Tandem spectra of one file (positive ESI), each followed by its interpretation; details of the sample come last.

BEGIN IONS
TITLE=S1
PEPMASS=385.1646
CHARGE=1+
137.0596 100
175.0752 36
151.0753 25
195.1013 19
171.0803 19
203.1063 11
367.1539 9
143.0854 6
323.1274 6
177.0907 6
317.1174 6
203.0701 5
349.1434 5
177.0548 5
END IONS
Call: Ion formula C22H25O6+; adduct and structure open. (p = 1.00). Eluted at 199 s.
Peak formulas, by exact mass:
- 367.1539 = C22H23O5+ loss of H2O
- 349.1434 = C22H21O4+ loss of 2 H2O
- 323.1274 = C20H19O4+ loss of C2H6O2
- 317.1174 = C21H17O3+ loss of CH8O3
- 203.1063 = C13H15O2+
- 203.0701 = C12H11O3+
- 195.1013 = C11H15O3+
- 177.0907 = C11H13O2+
- 177.0548 = C10H9O3+
- 175.0752 = C11H11O2+
- 171.0803 = C12H11O+
- 151.0753 = C9H11O2+
- 143.0854 = C11H11+
- 137.0596 = C8H9O2+

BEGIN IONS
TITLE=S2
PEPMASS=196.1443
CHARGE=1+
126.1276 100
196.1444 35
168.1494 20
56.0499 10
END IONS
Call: Likely formula C10H17N3O ([M+H]+, ion C10H18N3O+). (p = 0.96). Eluted at 210 s.
Peak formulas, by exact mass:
- 196.1444 = C10H18N3O+ precursor
- 168.1494 = C9H18N3+ loss of CO
- 126.1276 = C8H16N+ loss of C2H2N2O
- 56.0499 = C3H6N+
Candidates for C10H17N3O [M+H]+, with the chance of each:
- 14% 2-amino-8-ethyl-1,3-diazaspiro[4.5]dec-1-en-4-one, CCC1CCC2(CC1)N=C(N)NC2=O
- 9% CCCCCCC=C1N=C(N)NC1=O (in silico)
- 6% 2-amino-8,8-dimethyl-1,3-diazaspiro[4.5]dec-1-en-4-one, CC1(C)CCC2(CC1)N=C(N)NC2=O
- 71% none of these

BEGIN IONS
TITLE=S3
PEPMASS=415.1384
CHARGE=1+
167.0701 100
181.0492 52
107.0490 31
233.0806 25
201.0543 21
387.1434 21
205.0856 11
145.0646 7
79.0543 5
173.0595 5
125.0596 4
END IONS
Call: Ion formula C22H23O8+; adduct and structure open. (p = 0.99). Eluted at 214 s.
Peak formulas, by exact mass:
- 387.1434 = C21H23O7+ loss of CO
- 233.0806 = C13H13O4+
- 205.0856 = C12H13O3+
- 201.0543 = C12H9O3+
- 181.0492 = C9H9O4+
- 173.0595 = C11H9O2+
- 167.0701 = C9H11O3+
- 145.0646 = C10H9O+
- 125.0596 = C7H9O2+
- 107.0490 = C7H7O+
- 79.0543 = C6H7+
Candidates, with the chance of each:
- 19% COc1cc(C=C(C=O)C(C=O)=Cc2cc(OC)c(O)c(OC)c2)cc(OC)c1O as [M+H]+
- 7% C=C(C(=O)c1cc(OC)c(O)c(OC)c1)C(CO)C(=O)c1cc(OC)c(O)c(OC)c1 as [M+H-H2O]+
- 4% COc1cc(C2OC(=O)C3C(c4cc(OC)c(O)c(OC)c4)OCC23)cc(OC)c1O as [M+H-H2O]+ (in silico)
- 70% none of these

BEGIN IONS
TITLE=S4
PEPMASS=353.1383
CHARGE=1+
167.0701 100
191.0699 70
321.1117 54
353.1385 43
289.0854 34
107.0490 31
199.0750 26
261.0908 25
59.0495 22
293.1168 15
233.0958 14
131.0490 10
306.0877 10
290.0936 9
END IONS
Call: Ion formula C21H21O5+; adduct and structure open. (p = 1.00). Eluted at 214 s.
Peak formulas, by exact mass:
- 353.1385 = C21H21O5+ precursor
- 321.1117 = C20H17O4+ loss of CH4O
- 306.0877 = C19H14O4+•
- 293.1168 = C19H17O3+ loss of C2H4O2
- 289.0854 = C19H13O3+ loss of C2H8O2
- 261.0908 = C18H13O2+ loss of C3H8O3
- 233.0958 = C17H13O+
- 199.0750 = C13H11O2+
- 191.0699 = C11H11O3+
- 167.0701 = C9H11O3+
- 131.0490 = C9H7O+
- 107.0490 = C7H7O+
- 59.0495 = C3H7O+

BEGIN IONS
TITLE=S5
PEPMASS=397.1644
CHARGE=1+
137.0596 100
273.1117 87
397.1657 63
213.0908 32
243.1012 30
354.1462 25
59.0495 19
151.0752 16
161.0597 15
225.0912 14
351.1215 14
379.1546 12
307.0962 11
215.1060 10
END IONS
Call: Ion formula C23H25O6+; adduct and structure open. (p = 0.98). Eluted at 215 s.
Peak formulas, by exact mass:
- 397.1657 = C23H25O6+ precursor
- 379.1546 = C23H23O5+ loss of H2O
- 354.1462 = C21H22O5+•
- 351.1215 = C21H19O5+ loss of C2H6O
- 307.0962 = C19H15O4+ loss of C4H10O2
- 273.1117 = C16H17O4+
- 243.1012 = C15H15O3+
- 225.0912 = C15H13O2+
- 215.1060 = C14H15O2+
- 213.0908 = C14H13O2+
- 161.0597 = C10H9O2+
- 151.0752 = C9H11O2+
- 137.0596 = C8H9O2+
- 59.0495 = C3H7O+

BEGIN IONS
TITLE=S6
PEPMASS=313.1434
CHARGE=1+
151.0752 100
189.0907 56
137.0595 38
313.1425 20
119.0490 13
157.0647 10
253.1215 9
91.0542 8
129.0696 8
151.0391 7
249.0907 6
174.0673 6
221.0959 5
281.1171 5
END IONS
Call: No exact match. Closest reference: 1-(4-hydroxy-3-methoxyphenyl)-6-methoxy-2,3-dimethyl-3,4-dihydro-1H-naphthalene-2,7-diol, COc1cc(C2c3cc(O)c(OC)cc3CC(C)C2(C)O)ccc1O ([M+H-H2O]+ 327.1591), shifted by -14.0157 (-CH2). (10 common, 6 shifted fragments) That gives C19H21O4+. The formula is firmer than the structure. Eluted at 217 s.
Peak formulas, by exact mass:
- 313.1425 = C19H21O4+ precursor
- 189.0907 = C12H13O2+
- 157.0647 = C11H9O+
- 151.0752 = C9H11O2+
- 137.0595 = C8H9O2+
- 129.0696 = C10H9+
- 119.0490 = C8H7O+
- 91.0542 = C7H7+

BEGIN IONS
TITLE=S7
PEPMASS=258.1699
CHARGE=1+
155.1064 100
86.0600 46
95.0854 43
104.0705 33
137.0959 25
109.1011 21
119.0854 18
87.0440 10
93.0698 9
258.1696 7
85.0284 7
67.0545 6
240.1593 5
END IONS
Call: Likely formula C13H23NO4 ([M+H]+, ion C13H24NO4+). (p = 0.88). Eluted at 218 s.
Peak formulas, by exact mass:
- 258.1696 = C13H24NO4+ precursor
- 240.1593 = C13H22NO3+ loss of H2O
- 155.1064 = C9H15O2+
- 137.0959 = C9H13O+
- 119.0854 = C9H11+
- 109.1011 = C8H13+
- 104.0705 = C4H10NO2+
- 95.0854 = C7H11+
- 93.0698 = C7H9+
- 87.0440 = C4H7O2+
- 86.0600 = C4H8NO+
- 85.0284 = C4H5O2+
- 67.0545 = C5H7+

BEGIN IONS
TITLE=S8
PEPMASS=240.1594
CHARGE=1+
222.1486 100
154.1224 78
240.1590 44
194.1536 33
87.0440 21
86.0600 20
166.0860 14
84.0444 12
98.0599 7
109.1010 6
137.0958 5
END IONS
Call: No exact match. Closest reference: a known compound, O=C(O)CCCNCCCc1ccccc1 ([M+H]+ 222.1489), shifted by +18.0106 (+H2O). 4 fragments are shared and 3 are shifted. That gives C13H22NO3+. Treat the relationship as a lead only. Eluted at 219 s.
Peak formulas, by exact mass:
- 240.1590 = C13H22NO3+ precursor
- 222.1486 = C13H20NO2+ loss of H2O
- 154.1224 = C9H16NO+ loss of C4H6O2
- 137.0958 = C9H13O+
- 98.0599 = C5H8NO+
- 87.0440 = C4H7O2+
- 86.0600 = C4H8NO+

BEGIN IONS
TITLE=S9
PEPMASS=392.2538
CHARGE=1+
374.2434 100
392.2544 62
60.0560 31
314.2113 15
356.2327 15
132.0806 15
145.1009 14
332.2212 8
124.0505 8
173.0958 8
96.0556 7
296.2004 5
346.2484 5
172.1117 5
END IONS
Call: Likely formula C21H33N3O4 ([M+H]+, ion C21H34N3O4+). (p = 0.81). Eluted at 220 s.
Peak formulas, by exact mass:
- 392.2544 = C21H34N3O4+ precursor
- 374.2434 = C21H32N3O3+ loss of H2O
- 356.2327 = C21H30N3O2+ loss of 2 H2O
- 346.2484 = C20H32N3O2+ loss of CH2O2
- 332.2212 = C20H30NO3+ loss of CH4N2O
- 314.2113 = C20H28NO2+ loss of CH6N2O2
- 296.2004 = C20H26NO+ loss of CH8N2O3
- 173.0958 = C12H13O+
- 172.1117 = C12H14N+
- 145.1009 = C11H13+
- 132.0806 = C9H10N+
- 124.0505 = C5H6N3O+
- 96.0556 = C4H6N3+

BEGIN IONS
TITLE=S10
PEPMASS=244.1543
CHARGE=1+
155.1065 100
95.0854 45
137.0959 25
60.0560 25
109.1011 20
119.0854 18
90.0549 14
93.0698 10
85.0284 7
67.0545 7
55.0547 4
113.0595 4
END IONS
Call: Ion formula C12H22NO4+; adduct and structure open. (p = 1.00). Eluted at 222 s.
Peak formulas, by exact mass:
- 155.1065 = C9H15O2+ loss of C3H7NO2
- 137.0959 = C9H13O+
- 119.0854 = C9H11+
- 113.0595 = C6H9O2+
- 109.1011 = C8H13+
- 95.0854 = C7H11+
- 93.0698 = C7H9+
- 90.0549 = C3H8NO2+
- 85.0284 = C4H5O2+
- 67.0545 = C5H7+
- 55.0547 = C4H7+

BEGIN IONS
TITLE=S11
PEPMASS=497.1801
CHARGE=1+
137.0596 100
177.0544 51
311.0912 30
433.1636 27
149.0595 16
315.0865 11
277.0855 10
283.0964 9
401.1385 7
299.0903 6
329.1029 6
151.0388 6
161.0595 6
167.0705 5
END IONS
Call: Ion formula C27H29O9+; adduct and structure open. (p = 0.95). Eluted at 224 s.
Peak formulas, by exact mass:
- 433.1636 = C26H25O6+ loss of CH2O2 + H2O
- 401.1385 = C25H21O5+ loss of C2H8O4
- 315.0865 = C17H15O6+
- 311.0912 = C18H15O5+
- 299.0903 = C17H15O5+
- 283.0964 = C17H15O4+
- 277.0855 = C18H13O3+
- 177.0544 = C10H9O3+
- 167.0705 = C9H11O3+
- 161.0595 = C10H9O2+
- 151.0388 = C8H7O3+
- 149.0595 = C9H9O2+
- 137.0596 = C8H9O2+

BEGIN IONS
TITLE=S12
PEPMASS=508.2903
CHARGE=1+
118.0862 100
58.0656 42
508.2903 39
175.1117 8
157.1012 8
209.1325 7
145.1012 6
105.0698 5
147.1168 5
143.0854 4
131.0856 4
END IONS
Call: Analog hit: Colforsin daropate | C=CC1(C)CC(=O)C2(O)C(C)(O1)C(OC(C)=O)C(OC(=O)CCN(C)C)C1C(C)(C)CCC(O)C12C | [M+H]+ | delta -2.0157 | -H2. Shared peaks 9, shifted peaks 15. Likely C27H41NO8, observed as [M+H]+. The scaffold is a hypothesis. Eluted at 227 s.
Peak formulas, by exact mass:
- 508.2903 = C27H42NO8+ precursor
- 175.1117 = C12H15O+
- 157.1012 = C12H13+
- 147.1168 = C11H15+
- 145.1012 = C11H13+
- 131.0856 = C10H11+
- 118.0862 = C5H12NO2+
- 105.0698 = C8H9+
- 58.0656 = C3H8N+

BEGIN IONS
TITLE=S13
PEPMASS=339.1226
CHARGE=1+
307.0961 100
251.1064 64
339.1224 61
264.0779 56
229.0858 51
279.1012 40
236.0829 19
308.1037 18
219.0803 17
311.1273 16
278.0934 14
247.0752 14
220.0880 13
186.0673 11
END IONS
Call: Ion formula C20H19O5+; adduct and structure open. (p = 1.00). Eluted at 228 s.
Peak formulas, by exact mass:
- 339.1224 = C20H19O5+ precursor
- 311.1273 = C19H19O4+ loss of CO
- 308.1037 = C19H16O4+•
- 307.0961 = C19H15O4+ loss of CH4O
- 279.1012 = C18H15O3+ loss of C2H4O2
- 278.0934 = C18H14O3+•
- 264.0779 = C17H12O3+•
- 251.1064 = C17H15O2+ loss of C3H4O3
- 247.0752 = C17H11O2+ loss of C3H8O3
- 236.0829 = C16H12O2+•
- 229.0858 = C14H13O3+
- 220.0880 = C16H12O+•
- 219.0803 = C16H11O+
- 186.0673 = C12H10O2+•

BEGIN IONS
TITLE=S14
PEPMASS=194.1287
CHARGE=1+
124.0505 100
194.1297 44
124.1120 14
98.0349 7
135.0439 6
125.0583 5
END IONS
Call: Ion formula C10H16N3O+; adduct and structure open. (p = 0.97). Eluted at 228 s.
Peak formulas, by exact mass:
- 194.1297 = C10H16N3O+ precursor
- 124.1120 = C8H14N+ loss of C2H2N2O
- 124.0505 = C5H6N3O+ loss of C5H10
- 98.0349 = C3H4N3O+ loss of C7H12

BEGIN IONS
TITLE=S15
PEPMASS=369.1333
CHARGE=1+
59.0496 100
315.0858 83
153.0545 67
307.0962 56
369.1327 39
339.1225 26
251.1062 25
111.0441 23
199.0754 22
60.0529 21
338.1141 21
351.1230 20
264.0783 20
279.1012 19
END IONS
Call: Ion formula C21H21O6+; adduct and structure open. (p = 0.99). Eluted at 229 s.
Peak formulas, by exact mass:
- 369.1327 = C21H21O6+ precursor
- 351.1230 = C21H19O5+ loss of H2O
- 339.1225 = C20H19O5+ loss of CH2O
- 338.1141 = C20H18O5+•
- 315.0858 = C17H15O6+ loss of C4H6
- 307.0962 = C19H15O4+ loss of C2H6O2
- 279.1012 = C18H15O3+ loss of C3H6O3
- 264.0783 = C17H12O3+•
- 251.1062 = C17H15O2+
- 199.0754 = C13H11O2+
- 153.0545 = C8H9O3+
- 111.0441 = C6H7O2+
- 59.0496 = C3H7O+

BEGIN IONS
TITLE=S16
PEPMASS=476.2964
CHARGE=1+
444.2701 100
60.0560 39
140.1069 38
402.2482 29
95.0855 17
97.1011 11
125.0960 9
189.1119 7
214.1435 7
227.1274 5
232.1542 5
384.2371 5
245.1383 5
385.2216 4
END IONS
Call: Likely formula C22H41N3O8 ([M+H]+, ion C22H42N3O8+). (p = 0.91). Eluted at 233 s.
Peak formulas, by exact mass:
- 444.2701 = C21H38N3O7+ loss of CH4O
- 402.2482 = C20H36NO7+ loss of C2H6N2O
- 385.2216 = C20H33O7+ loss of C2H9N3O
- 384.2371 = C20H34NO6+ loss of C2H8N2O2
- 245.1383 = C12H21O5+
- 232.1542 = C11H22NO4+
- 227.1274 = C12H19O4+
- 214.1435 = C11H20NO3+
- 189.1119 = C9H17O4+
- 140.1069 = C8H14NO+
- 125.0960 = C8H13O+
- 97.1011 = C7H13+
- 95.0855 = C7H11+

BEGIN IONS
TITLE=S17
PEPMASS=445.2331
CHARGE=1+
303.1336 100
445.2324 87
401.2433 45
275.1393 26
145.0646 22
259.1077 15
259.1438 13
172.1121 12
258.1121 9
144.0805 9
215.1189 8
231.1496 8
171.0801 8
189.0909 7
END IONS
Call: Ion formula probably C24H33N2O6+. (p = 0.63). Eluted at 238 s.
Peak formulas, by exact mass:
- 445.2324 = C24H33N2O6+ precursor
- 401.2433 = C23H33N2O4+ loss of CO2
- 303.1336 = C16H19N2O4+
- 275.1393 = C15H19N2O3+
- 259.1438 = C15H19N2O2+
- 259.1077 = C14H15N2O3+
- 258.1121 = C15H16NO3+
- 231.1496 = C14H19N2O+
- 189.0909 = C12H13O2+
- 172.1121 = C12H14N+
- 171.0801 = C12H11O+
- 145.0646 = C10H9O+
- 144.0805 = C10H10N+

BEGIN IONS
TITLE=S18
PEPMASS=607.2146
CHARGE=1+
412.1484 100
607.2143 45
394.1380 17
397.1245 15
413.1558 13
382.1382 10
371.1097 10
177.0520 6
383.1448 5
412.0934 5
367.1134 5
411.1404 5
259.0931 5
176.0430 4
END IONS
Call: Likely formula C31H36O11 ([M+Na]+, ion C31H36NaO11+). Class: 2-arylbenzofuran flavonoids. (p = 0.96). Eluted at 241 s.
Peak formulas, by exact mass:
- 607.2143 = C31H36NaO11+ precursor
- 413.1558 = C21H26NaO7+
- 412.1484 = C21H25NaO7+•
- 411.1404 = C21H24NaO7+
- 397.1245 = C20H22NaO7+
- 394.1380 = C21H23NaO6+•
- 371.1097 = C18H20NaO7+
- 259.0931 = C13H16NaO4+
- 177.0520 = C8H10NaO3+

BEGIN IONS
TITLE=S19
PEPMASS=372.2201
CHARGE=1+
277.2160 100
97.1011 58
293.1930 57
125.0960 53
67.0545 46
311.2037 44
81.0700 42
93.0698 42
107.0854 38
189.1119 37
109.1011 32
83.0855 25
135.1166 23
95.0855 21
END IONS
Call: Ion C19H34NO4S+; neutral C19H33NO4S, RDBE 4; structure open. Eluted at 244 s.
Peak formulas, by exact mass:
- 311.2037 = C18H31O2S+ loss of CH3NO2
- 293.1930 = C18H29OS+ loss of CH5NO3
- 277.2160 = C18H29O2+ loss of CH5NO2S
- 189.1119 = C9H17O4+
- 135.1166 = C10H15+
- 125.0960 = C8H13O+
- 109.1011 = C8H13+
- 107.0854 = C8H11+
- 97.1011 = C7H13+
- 95.0855 = C7H11+
- 93.0698 = C7H9+
- 83.0855 = C6H11+
- 81.0700 = C6H9+
- 67.0545 = C5H7+

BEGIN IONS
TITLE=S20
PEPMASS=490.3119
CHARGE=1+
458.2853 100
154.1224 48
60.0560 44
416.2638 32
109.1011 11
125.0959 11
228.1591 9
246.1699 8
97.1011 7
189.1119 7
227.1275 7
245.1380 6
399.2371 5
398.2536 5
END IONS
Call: Likely formula C23H43N3O8 ([M+H]+, ion C23H44N3O8+). (p = 0.93). Eluted at 245 s.
Peak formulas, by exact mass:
- 458.2853 = C22H40N3O7+ loss of CH4O
- 416.2638 = C21H38NO7+ loss of C2H6N2O
- 399.2371 = C21H35O7+ loss of C2H9N3O
- 398.2536 = C21H36NO6+ loss of C2H8N2O2
- 246.1699 = C12H24NO4+
- 245.1380 = C12H21O5+
- 228.1591 = C12H22NO3+
- 227.1275 = C12H19O4+
- 189.1119 = C9H17O4+
- 154.1224 = C9H16NO+
- 125.0959 = C8H13O+
- 109.1011 = C8H13+
- 97.1011 = C7H13+

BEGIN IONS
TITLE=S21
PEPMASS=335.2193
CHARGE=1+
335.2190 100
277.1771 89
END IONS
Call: Likely formula C18H32O4 ([M+Na]+, ion C18H32NaO4+). (p = 0.96). Eluted at 245 s.
Peak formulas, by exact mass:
- 335.2190 = C18H32NaO4+ precursor
- 277.1771 = C15H26NaO3+ loss of C3H6O

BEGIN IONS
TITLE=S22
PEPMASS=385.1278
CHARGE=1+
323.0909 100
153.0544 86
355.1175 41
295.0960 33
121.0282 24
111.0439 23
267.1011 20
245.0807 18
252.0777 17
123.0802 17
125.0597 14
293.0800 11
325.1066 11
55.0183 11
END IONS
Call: Ion formula C21H21O7+; adduct and structure open. (p = 1.00). Eluted at 246 s.
Peak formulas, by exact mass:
- 355.1175 = C20H19O6+ loss of CH2O
- 325.1066 = C19H17O5+ loss of C2H4O2
- 323.0909 = C19H15O5+ loss of C2H6O2
- 295.0960 = C18H15O4+ loss of C3H6O3
- 293.0800 = C18H13O4+ loss of C3H8O3
- 267.1011 = C17H15O3+
- 252.0777 = C16H12O3+•
- 245.0807 = C14H13O4+
- 153.0544 = C8H9O3+
- 125.0597 = C7H9O2+
- 123.0802 = C8H11O+
- 121.0282 = C7H5O2+
- 111.0439 = C6H7O2+
- 55.0183 = C3H3O+

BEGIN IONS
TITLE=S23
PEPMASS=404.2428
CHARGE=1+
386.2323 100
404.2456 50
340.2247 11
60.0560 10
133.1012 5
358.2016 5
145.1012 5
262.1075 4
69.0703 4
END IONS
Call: Likely formula C23H33NO5 ([M+H]+, ion C23H34NO5+). (p = 0.82). Eluted at 251 s.
Peak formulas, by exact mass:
- 404.2456 = C23H34NO5+ precursor
- 386.2323 = C23H32NO4+ loss of H2O
- 358.2016 = C21H28NO4+ loss of C2H6O
- 340.2247 = C19H32O5+•
- 262.1075 = C14H16NO4+
- 145.1012 = C11H13+
- 133.1012 = C10H13+
- 69.0703 = C5H9+
Candidates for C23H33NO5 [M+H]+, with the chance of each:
- 7% C=C1CCC2C(C)(C(=O)O)CCCC2(C)C1CCC1=CC(=O)N(C(C)C(=O)O)C1
- 6% C=C1CCC2C(C)(C(=O)O)CCCC2(C)C1CCC1=CCN(C(C)C(=O)O)C1=O
- 87% none of these

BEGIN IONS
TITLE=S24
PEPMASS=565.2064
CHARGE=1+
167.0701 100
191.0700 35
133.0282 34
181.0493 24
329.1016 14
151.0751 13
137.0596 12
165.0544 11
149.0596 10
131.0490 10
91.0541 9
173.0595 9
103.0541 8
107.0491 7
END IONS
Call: Ion formula C31H33O10+; adduct and structure open. (p = 0.93). Eluted at 251 s.
Peak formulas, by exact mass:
- 329.1016 = C18H17O6+
- 191.0700 = C11H11O3+
- 181.0493 = C9H9O4+
- 173.0595 = C11H9O2+
- 167.0701 = C9H11O3+
- 165.0544 = C9H9O3+
- 151.0751 = C9H11O2+
- 149.0596 = C9H9O2+
- 137.0596 = C8H9O2+
- 133.0282 = C8H5O2+
- 131.0490 = C9H7O+
- 107.0491 = C7H7O+
- 103.0541 = C8H7+
- 91.0541 = C7H7+

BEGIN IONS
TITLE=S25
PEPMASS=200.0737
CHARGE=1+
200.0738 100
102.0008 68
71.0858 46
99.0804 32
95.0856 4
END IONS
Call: Likely formula C9H13NO2S ([M+H]+, ion C9H14NO2S+). (p = 0.95). Eluted at 253 s.
Peak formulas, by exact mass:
- 200.0738 = C9H14NO2S+ precursor
- 102.0008 = C3H4NOS+ loss of C6H10O
- 99.0804 = C6H11O+
- 95.0856 = C7H11+
- 71.0858 = C5H11+

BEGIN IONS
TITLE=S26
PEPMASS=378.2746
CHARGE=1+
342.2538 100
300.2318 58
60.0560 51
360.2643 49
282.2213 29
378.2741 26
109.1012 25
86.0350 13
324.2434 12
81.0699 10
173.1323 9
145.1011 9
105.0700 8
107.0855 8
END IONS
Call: Likely formula C21H35N3O3 ([M+H]+, ion C21H36N3O3+). (p = 0.85). Eluted at 255 s.
Peak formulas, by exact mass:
- 378.2741 = C21H36N3O3+ precursor
- 360.2643 = C21H34N3O2+ loss of H2O
- 342.2538 = C21H32N3O+ loss of 2 H2O
- 324.2434 = C21H30N3+ loss of 3 H2O
- 300.2318 = C20H30NO+ loss of CH6N2O2
- 282.2213 = C20H28N+ loss of CH8N2O3
- 173.1323 = C13H17+
- 145.1011 = C11H13+
- 109.1012 = C8H13+
- 107.0855 = C8H11+
- 105.0700 = C8H9+
- 81.0699 = C6H9+

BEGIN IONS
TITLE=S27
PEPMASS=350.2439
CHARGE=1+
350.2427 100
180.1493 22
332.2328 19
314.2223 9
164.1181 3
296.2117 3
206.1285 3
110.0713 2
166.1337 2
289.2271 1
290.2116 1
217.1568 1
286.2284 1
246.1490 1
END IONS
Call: Likely formula C19H31N3O3 ([M+H]+, ion C19H32N3O3+). (p = 0.92). Eluted at 255 s.
Peak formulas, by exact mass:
- 350.2427 = C19H32N3O3+ precursor
- 332.2328 = C19H30N3O2+ loss of H2O
- 314.2223 = C19H28N3O+ loss of 2 H2O
- 296.2117 = C19H26N3+ loss of 3 H2O
- 290.2116 = C18H28NO2+ loss of CH4N2O
- 289.2271 = C18H29N2O+ loss of CH3NO2
- 286.2284 = C18H28N3+ loss of CH2O2 + H2O
- 246.1490 = C15H20NO2+
- 206.1285 = C11H16N3O+
- 180.1493 = C10H18N3+
- 166.1337 = C9H16N3+
- 164.1181 = C9H14N3+
- 110.0713 = C5H8N3+

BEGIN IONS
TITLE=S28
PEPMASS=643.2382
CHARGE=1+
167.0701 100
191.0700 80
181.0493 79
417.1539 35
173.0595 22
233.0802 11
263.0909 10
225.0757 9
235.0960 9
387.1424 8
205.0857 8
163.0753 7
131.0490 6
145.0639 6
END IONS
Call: Likely formula C33H38O13 ([M+H]+, ion C33H39O13+). Class: Furanoid lignans. (p = 0.88). Eluted at 257 s.
Peak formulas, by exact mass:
- 417.1539 = C22H25O8+
- 387.1424 = C21H23O7+
- 263.0909 = C14H15O5+
- 235.0960 = C13H15O4+
- 233.0802 = C13H13O4+
- 225.0757 = C11H13O5+
- 205.0857 = C12H13O3+
- 191.0700 = C11H11O3+
- 181.0493 = C9H9O4+
- 173.0595 = C11H9O2+
- 167.0701 = C9H11O3+
- 163.0753 = C10H11O2+
- 145.0639 = C10H9O+
- 131.0490 = C9H7O+

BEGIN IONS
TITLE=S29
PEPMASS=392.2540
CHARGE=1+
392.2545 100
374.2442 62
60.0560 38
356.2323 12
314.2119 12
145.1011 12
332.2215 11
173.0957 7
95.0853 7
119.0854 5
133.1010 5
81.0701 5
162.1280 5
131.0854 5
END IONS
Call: Likely formula C21H33N3O4 ([M+H]+, ion C21H34N3O4+). (p = 0.81). Eluted at 257 s.
Peak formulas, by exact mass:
- 392.2545 = C21H34N3O4+ precursor
- 374.2442 = C21H32N3O3+ loss of H2O
- 356.2323 = C21H30N3O2+ loss of 2 H2O
- 332.2215 = C20H30NO3+ loss of CH4N2O
- 314.2119 = C20H28NO2+ loss of CH6N2O2
- 173.0957 = C12H13O+
- 162.1280 = C11H16N+
- 145.1011 = C11H13+
- 133.1010 = C10H13+
- 131.0854 = C10H11+
- 119.0854 = C9H11+
- 95.0853 = C7H11+
- 81.0701 = C6H9+

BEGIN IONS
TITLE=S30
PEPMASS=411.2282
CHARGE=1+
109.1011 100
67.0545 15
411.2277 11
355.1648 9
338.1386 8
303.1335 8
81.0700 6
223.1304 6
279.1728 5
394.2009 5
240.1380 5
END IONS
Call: Ion C24H31N2O4+; neutral C24H30N2O4, RDBE 11; structure open. Eluted at 258 s.
Peak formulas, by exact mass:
- 411.2277 = C24H31N2O4+ precursor
- 394.2009 = C24H28NO4+ loss of NH3
- 355.1648 = C20H23N2O4+ loss of C4H8
- 338.1386 = C20H20NO4+ loss of C4H11N
- 303.1335 = C16H19N2O4+
- 240.1380 = C16H18NO+
- 109.1011 = C8H13+
- 81.0700 = C6H9+
- 67.0545 = C5H7+

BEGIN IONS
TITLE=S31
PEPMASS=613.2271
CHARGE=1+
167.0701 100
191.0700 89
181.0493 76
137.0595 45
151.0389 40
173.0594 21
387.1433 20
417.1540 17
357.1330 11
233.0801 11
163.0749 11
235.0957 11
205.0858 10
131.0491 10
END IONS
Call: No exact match. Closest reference: HDPP-syringaresinol, COc1cc(C(=O)C(CO)Oc2c(OC)cc(C3OCC4C(c5cc(OC)c(O)c(OC)c5)OCC34)cc2OC)cc(OC)c1O ([M+H]+ 643.2385), shifted by -30.0106 (-CH2O). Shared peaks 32, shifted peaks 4. Likely C32H36O12, observed as [M+H]+. The formula is firmer than the structure. Eluted at 258 s.
Peak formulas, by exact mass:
- 417.1540 = C22H25O8+
- 387.1433 = C21H23O7+
- 357.1330 = C20H21O6+
- 235.0957 = C13H15O4+
- 233.0801 = C13H13O4+
- 205.0858 = C12H13O3+
- 191.0700 = C11H11O3+
- 181.0493 = C9H9O4+
- 173.0594 = C11H9O2+
- 167.0701 = C9H11O3+
- 163.0749 = C10H11O2+
- 151.0389 = C8H7O3+
- 137.0595 = C8H9O2+
- 131.0491 = C9H7O+

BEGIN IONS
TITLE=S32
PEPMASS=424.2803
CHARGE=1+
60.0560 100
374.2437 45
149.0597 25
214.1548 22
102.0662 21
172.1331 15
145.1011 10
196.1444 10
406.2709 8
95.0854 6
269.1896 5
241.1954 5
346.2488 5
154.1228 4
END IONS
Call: Ion formula probably C22H38N3O5+. (p = 0.76). Eluted at 266 s.
Peak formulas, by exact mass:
- 406.2709 = C22H36N3O4+ loss of H2O
- 374.2437 = C21H32N3O3+ loss of CH6O2
- 346.2488 = C20H32N3O2+ loss of C2H6O3
- 269.1896 = C19H25O+
- 241.1954 = C18H25+
- 214.1548 = C10H20N3O2+
- 196.1444 = C10H18N3O+
- 172.1331 = C9H18NO2+
- 154.1228 = C9H16NO+
- 149.0597 = C9H9O2+
- 145.1011 = C11H13+
- 102.0662 = C3H8N3O+
- 95.0854 = C7H11+

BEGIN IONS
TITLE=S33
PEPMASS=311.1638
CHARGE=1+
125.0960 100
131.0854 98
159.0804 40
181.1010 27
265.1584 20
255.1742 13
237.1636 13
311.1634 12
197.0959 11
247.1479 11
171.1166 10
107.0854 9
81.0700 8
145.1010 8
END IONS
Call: Ion formula C20H23O3+; adduct and structure open. (p = 0.99). Eluted at 267 s.
Peak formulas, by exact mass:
- 311.1634 = C20H23O3+ precursor
- 265.1584 = C19H21O+ loss of CH2O2
- 255.1742 = C18H23O+ loss of C2O2
- 247.1479 = C19H19+ loss of CH2O2 + H2O
- 237.1636 = C18H21+ loss of C2H2O3
- 197.0959 = C14H13O+
- 181.1010 = C14H13+
- 171.1166 = C13H15+
- 159.0804 = C11H11O+
- 145.1010 = C11H13+
- 131.0854 = C10H11+
- 125.0960 = C8H13O+
- 107.0854 = C8H11+
- 81.0700 = C6H9+

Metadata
Source given for the study: environmental samples
MS platform: Q Exactive
Method: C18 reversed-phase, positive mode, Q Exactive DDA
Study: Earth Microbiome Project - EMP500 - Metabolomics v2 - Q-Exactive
